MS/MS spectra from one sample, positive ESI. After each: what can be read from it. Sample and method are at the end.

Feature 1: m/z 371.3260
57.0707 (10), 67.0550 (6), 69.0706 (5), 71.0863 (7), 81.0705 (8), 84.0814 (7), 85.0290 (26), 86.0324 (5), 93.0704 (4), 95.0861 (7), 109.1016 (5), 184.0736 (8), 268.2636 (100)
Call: [M]+ of C21H43N2O3. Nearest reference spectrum Myristamidopropyl betaine, CCCCCCCCCCCCCC(=O)NCCC[N+](C)(C)CC(=O)O; the fit is partial, so an isomer is as likely. Branching and double-bond position are not determined by this spectrum. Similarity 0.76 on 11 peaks. RT 169 s.
Peaks: 268.2636 C17H34NO+; 109.1016 C8H13+; 95.0861 C7H11+; 81.0705 C6H9+; 71.0863 C5H11+; 69.0706 C5H9+; 67.0550 C5H7+; 57.0707 C4H9+

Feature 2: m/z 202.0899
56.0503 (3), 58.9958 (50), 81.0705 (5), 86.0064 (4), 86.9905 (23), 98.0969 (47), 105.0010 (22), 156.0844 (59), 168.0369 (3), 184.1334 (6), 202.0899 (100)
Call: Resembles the [M+H]+ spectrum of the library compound (CCCCCCNC(CS)C(=O)O, m/z 206.1209); the precursor differs by -H4. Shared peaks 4, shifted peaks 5. So [M+H]+ of C9H15NO2S. The link is tentative. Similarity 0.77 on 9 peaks. RT 144 s.
Peaks: 202.0899 C9H16NO2S+ (precursor); 156.0844 C8H14NS+ (loss of CH2O2); 105.0010 C3H5O2S+ (loss of C6H11N); 98.0969 C6H12N+; 86.9905 C3H3OS+; 86.0064 C3H4NS+; 81.0705 C6H9+; 58.9958 C2H3S+

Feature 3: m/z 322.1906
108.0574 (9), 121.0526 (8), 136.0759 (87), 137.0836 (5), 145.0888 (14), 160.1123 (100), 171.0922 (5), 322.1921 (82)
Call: Ion formula C20H24N3O+; adduct and structure open. (p = 1.00). RT 158 s.
Peaks: 322.1921 C20H24N3O+ (precursor); 171.0922 C11H11N2+; 160.1123 C11H14N+; 145.0888 C10H11N+•; 136.0759 C8H10NO+

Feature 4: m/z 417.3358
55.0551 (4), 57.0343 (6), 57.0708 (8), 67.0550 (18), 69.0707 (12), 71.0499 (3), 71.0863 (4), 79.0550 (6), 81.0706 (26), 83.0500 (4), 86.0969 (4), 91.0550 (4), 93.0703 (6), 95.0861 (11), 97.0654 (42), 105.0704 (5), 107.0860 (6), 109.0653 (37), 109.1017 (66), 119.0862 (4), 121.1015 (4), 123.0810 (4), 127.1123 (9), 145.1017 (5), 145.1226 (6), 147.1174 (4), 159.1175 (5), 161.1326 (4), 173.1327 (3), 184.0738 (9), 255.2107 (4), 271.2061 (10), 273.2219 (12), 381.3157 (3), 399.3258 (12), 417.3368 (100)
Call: Ion formula C27H45O3+; adduct and structure open. Class: Steroids and steroid derivatives. (p = 1.00). RT 188 s.
Peaks: 417.3368 C27H45O3+ (precursor); 399.3258 C27H43O2+ (loss of H2O); 381.3157 C27H41O+ (loss of 2 H2O); 273.2219 C19H29O+; 271.2061 C19H27O+; 255.2107 C19H27+; 173.1327 C13H17+; 161.1326 C12H17+; 159.1175 C12H15+; 147.1174 C11H15+; 145.1226 C8H17O2+; 145.1017 C11H13+; 127.1123 C8H15O+; 123.0810 C8H11O+; 121.1015 C9H13+; 119.0862 C9H11+; 109.1017 C8H13+; 109.0653 C7H9O+; 107.0860 C8H11+; 105.0704 C8H9+; 97.0654 C6H9O+; 95.0861 C7H11+; 93.0703 C7H9+; 91.0550 C7H7+; 83.0500 C5H7O+; 81.0706 C6H9+; 79.0550 C6H7+; 71.0863 C5H11+; 71.0499 C4H7O+; 69.0707 C5H9+; 67.0550 C5H7+; 57.0708 C4H9+; 57.0343 C3H5O+; 55.0551 C4H7+

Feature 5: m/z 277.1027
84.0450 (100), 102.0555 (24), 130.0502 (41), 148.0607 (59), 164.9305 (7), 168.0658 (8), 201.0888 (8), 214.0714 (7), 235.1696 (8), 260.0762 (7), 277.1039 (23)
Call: .gamma.-Glutamyl-L-glutamic Acid, C10H16N2O7, [M+H]+, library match (level 2). SMILES NC(CCC(=O)NC(CCC(=O)O)C(=O)O)C(=O)O. Belongs to Organic acids and derivatives > Carboxylic acids and derivatives. RT 24 s.
Peaks: 277.1039 C10H17N2O7+ (precursor); 214.0714 C9H12NO5+ (loss of CH5NO2); 168.0658 C8H10NO3+; 148.0607 C5H10NO4+ (piece *NC(CCC(=O)O)C(=O)O); 130.0502 C5H8NO3+ (piece *C(=O)CCC(N)C(=O)O); 102.0555 C4H8NO2+ (piece *CCC(N)C(=O)O); 84.0450 C4H6NO+

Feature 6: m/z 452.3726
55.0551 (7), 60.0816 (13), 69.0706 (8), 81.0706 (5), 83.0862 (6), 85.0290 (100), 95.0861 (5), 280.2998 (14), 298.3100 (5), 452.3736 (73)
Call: Ion formula C27H50NO4+; adduct and structure open. Class: Fatty Acyls. (p = 1.00). RT 182 s.
Peaks: 452.3736 C27H50NO4+ (precursor); 280.2998 C19H38N+; 95.0861 C7H11+; 85.0290 C4H5O2+; 83.0862 C6H11+; 81.0706 C6H9+; 69.0706 C5H9+; 60.0816 C3H10N+; 55.0551 C4H7+

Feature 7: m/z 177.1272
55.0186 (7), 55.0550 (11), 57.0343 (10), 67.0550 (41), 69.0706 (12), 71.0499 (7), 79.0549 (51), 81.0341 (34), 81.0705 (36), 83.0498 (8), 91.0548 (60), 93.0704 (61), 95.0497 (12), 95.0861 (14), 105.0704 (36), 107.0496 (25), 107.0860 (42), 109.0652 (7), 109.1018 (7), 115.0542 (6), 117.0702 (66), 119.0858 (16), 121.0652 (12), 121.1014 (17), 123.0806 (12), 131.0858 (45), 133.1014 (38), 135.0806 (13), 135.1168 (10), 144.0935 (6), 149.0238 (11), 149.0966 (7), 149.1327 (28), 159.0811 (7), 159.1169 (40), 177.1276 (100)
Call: Ion formula C12H17O+; adduct and structure open. (p = 1.00). RT 167 s.
Peaks: 177.1276 C12H17O+ (precursor); 159.1169 C12H15+ (loss of H2O); 149.1327 C11H17+ (loss of CO); 149.0966 C10H13O+ (loss of C2H4); 135.1168 C10H15+ (loss of C2H2O); 135.0806 C9H11O+ (loss of C3H6); 133.1014 C10H13+ (loss of C2H4O); 131.0858 C10H11+ (loss of C2H6O); 123.0806 C8H11O+ (loss of C4H6); 121.1014 C9H13+ (loss of C3H4O); 121.0652 C8H9O+ (loss of C4H8); 119.0858 C9H11+ (loss of C3H6O); 117.0702 C9H9+ (loss of C3H8O); 115.0542 C9H7+ (loss of C3H10O); 109.1018 C8H13+ (loss of C4H4O); 109.0652 C7H9O+ (loss of C5H8); 107.0860 C8H11+ (loss of C4H6O); 107.0496 C7H7O+ (loss of C5H10); 105.0704 C8H9+ (loss of C4H8O); 95.0861 C7H11+ (loss of C5H6O); 95.0497 C6H7O+ (loss of C6H10); 93.0704 C7H9+ (loss of C5H8O); 91.0548 C7H7+ (loss of C5H10O); 83.0498 C5H7O+ (loss of C7H10); 81.0705 C6H9+ (loss of C6H8O); 81.0341 C5H5O+ (loss of C7H12); 79.0549 C6H7+ (loss of C6H10O); 71.0499 C4H7O+; 69.0706 C5H9+; 67.0550 C5H7+; 57.0343 C3H5O+; 55.0550 C4H7+; 55.0186 C3H3O+

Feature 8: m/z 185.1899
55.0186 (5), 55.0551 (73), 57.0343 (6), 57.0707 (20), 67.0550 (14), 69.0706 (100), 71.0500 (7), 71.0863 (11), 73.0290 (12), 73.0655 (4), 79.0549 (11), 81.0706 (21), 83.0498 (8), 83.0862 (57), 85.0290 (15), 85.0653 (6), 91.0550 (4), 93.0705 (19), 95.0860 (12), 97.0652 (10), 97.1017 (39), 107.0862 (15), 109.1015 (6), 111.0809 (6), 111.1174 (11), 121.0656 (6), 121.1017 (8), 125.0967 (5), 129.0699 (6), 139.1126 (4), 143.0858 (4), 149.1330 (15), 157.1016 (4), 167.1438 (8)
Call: Likely formula C12H24O ([M+H]+, ion C12H25O+). (p = 0.94). RT 7 s.
Peaks: 111.1174 C8H15+ (loss of C4H10O); 97.1017 C7H13+ (loss of C5H12O); 95.0860 C7H11+ (loss of C5H14O); 85.0653 C5H9O+; 83.0862 C6H11+; 81.0706 C6H9+; 73.0655 C4H9O+; 71.0863 C5H11+; 71.0500 C4H7O+; 69.0706 C5H9+; 67.0550 C5H7+; 57.0707 C4H9+; 57.0343 C3H5O+; 55.0551 C4H7+

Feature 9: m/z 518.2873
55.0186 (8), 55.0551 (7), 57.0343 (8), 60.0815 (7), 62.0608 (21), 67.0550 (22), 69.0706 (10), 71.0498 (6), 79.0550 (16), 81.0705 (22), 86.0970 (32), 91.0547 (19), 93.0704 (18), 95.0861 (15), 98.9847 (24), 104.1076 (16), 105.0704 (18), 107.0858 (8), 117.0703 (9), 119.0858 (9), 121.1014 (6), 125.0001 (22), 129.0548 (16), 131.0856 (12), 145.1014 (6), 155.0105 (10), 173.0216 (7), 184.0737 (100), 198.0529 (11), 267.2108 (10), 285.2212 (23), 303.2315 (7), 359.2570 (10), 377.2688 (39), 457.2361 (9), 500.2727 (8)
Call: Ion formula C25H45NO8P+; adduct and structure open. Another ion of the same compound would help confirm this. (p = 0.96). RT 168 s.
Peaks: 457.2361 C23H38O7P+ (loss of C2H7NO); 377.2688 C23H37O4+; 285.2212 C20H29O+; 198.0529 C5H13NO5P+; 184.0737 C5H15NO4P+; 173.0216 C3H10O6P+; 155.0105 C3H8O5P+; 145.1014 C11H13+; 131.0856 C10H11+; 129.0548 C6H9O3+; 125.0001 C2H6O4P+; 121.1014 C9H13+; 119.0858 C9H11+; 117.0703 C9H9+; 107.0858 C8H11+; 105.0704 C8H9+; 104.1076 C5H14NO+; 98.9847 H4O4P+; 95.0861 C7H11+; 93.0704 C7H9+; 91.0547 C7H7+; 86.0970 C5H12N+; 81.0705 C6H9+; 79.0550 C6H7+; 71.0498 C4H7O+; 69.0706 C5H9+; 67.0550 C5H7+; 62.0608 C2H8NO+; 60.0815 C3H10N+; 57.0343 C3H5O+; 55.0551 C4H7+; 55.0186 C3H3O+

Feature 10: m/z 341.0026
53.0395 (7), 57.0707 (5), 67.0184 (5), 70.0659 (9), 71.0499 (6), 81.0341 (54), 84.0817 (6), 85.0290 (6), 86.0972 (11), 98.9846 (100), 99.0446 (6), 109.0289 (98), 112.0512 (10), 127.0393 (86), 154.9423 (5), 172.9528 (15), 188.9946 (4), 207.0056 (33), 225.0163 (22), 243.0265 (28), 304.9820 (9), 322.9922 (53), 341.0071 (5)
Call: Putatively Fosfructose (C6H14O12P2, [M+H]+): O(CC1(O)OC(COP(=O)(O)O)C(O)C1O)P(=O)(O)O Alternative with the same formula: Inositol 3,4-bisphosphate (O=P(O)(O)OC1C(O)C(O)C(O)C(O)C1OP(=O)(O)O). Belongs to Organic oxygen compounds / Organooxygen compounds. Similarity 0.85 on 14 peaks. RT 30 s.
Peaks: 341.0071 C6H15O12P2+ (precursor); 304.9820 C6H11O10P2+ (loss of 2 H2O); 127.0393 C6H7O3+; 109.0289 C6H5O2+; 99.0446 C5H7O2+; 98.9846 H4O4P+; 85.0290 C4H5O2+; 81.0341 C5H5O+; 71.0499 C4H7O+; 67.0184 C4H3O+; 53.0395 C4H5+

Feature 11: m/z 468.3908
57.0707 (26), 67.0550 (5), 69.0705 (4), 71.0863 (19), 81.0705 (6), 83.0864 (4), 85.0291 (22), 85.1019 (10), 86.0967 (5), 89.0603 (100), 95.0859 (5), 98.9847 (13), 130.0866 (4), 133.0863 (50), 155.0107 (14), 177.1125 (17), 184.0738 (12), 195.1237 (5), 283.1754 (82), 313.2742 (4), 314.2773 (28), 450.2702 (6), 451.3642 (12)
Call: Likely formula C24H50O7 ([M+NH4]+, ion C24H54NO7+). Class: Organooxygen compounds. (p = 0.93). RT 188 s.
Candidates for C24H50O7 [M+NH4]+, with the chance of each: Hexaethylene glycol monododecyl ether, CCCCCCCCCCCCOCCOCCOCCOCCOCCOCCO: 0.46; none of these: 0.54
Peaks: 451.3642 C24H51O7+ (loss of NH3); 283.1754 C12H27O7+; 195.1237 C8H19O5+; 95.0859 C7H11+; 85.1019 C6H13+; 85.0291 C4H5O2+; 83.0864 C6H11+; 81.0705 C6H9+; 71.0863 C5H11+; 69.0705 C5H9+; 67.0550 C5H7+; 57.0707 C4H9+

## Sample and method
Organism: Mus musculus
Instrument: Q Exactive Plus
Sample: method: C8 reverse phase, positive polarity, ddMS2, Q Exactive Plus; treatment: influenza A virus infection; health: influenza; material: lung tissue; extract: methanol-water then dichloromethane-methanol; latitude and longitude as deposited: 35.19 N, 97.44 W
Study: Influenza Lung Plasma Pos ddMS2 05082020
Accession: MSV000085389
